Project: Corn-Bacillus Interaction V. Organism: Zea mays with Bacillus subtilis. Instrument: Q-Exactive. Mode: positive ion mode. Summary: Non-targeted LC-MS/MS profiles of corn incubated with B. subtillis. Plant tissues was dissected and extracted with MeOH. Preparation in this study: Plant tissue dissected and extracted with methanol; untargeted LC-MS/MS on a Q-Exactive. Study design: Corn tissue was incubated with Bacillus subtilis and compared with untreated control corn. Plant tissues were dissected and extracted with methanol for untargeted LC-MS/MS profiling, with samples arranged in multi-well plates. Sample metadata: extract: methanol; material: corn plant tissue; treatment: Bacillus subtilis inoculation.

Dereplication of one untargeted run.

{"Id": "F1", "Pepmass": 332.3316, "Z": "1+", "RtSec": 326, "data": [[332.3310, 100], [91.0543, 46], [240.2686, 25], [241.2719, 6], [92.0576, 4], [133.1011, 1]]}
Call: [M]+ of C23H42N: Benzyl-dimethyl-tetradecylammonium, CCCCCCCCCCCCCC[N+](C)(C)Cc1ccccc1, or an isomer much like it. Likely class: Benzene and substituted derivatives.
Ranked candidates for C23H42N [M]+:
Benzyl-dimethyl-tetradecylammonium, CCCCCCCCCCCCCC[N+](C)(C)Cc1ccccc1 0.96
none of these 0.04
Assigned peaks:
91.0543: C7H7+
240.2686: C16H34N+ (loss of C7H8)
332.3310: C23H42N+ precursor

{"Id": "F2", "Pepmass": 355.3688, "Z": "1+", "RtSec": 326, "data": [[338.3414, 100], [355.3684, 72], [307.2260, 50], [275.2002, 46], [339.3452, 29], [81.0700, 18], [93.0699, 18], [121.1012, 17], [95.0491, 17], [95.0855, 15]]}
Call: Likely formula C22H46N2O ([M+H]+, ion C22H47N2O+).
Assigned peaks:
81.0700: C6H9+
93.0699: C7H9+
95.0491: C6H7O+
95.0855: C7H11+
338.3414: C22H44NO+ (loss of NH3)
355.3684: C22H47N2O+ precursor

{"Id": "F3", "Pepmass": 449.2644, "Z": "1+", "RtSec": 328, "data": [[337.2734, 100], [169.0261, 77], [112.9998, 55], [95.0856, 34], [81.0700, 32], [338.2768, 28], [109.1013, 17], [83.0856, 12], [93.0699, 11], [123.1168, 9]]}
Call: Likely formula C22H41O7P ([M+H]+, ion C22H42O7P+).
Ranked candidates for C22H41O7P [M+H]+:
CCCCCC=CCC=CCCCCCCCC(=O)OCC(O)COP(=O)(O)OC 0.44
CCCCCC=CCC=CCCCCCCCC(=O)OC(CO)COP(=O)(O)OC (in silico) 0.05
none of these 0.51
Assigned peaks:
81.0700: C6H9+
83.0856: C6H11+
93.0699: C7H9+
95.0856: C7H11+
109.1013: C8H13+
112.9998: CH6O4P+
123.1168: C9H15+
169.0261: C4H10O5P+
337.2734: C21H37O3+
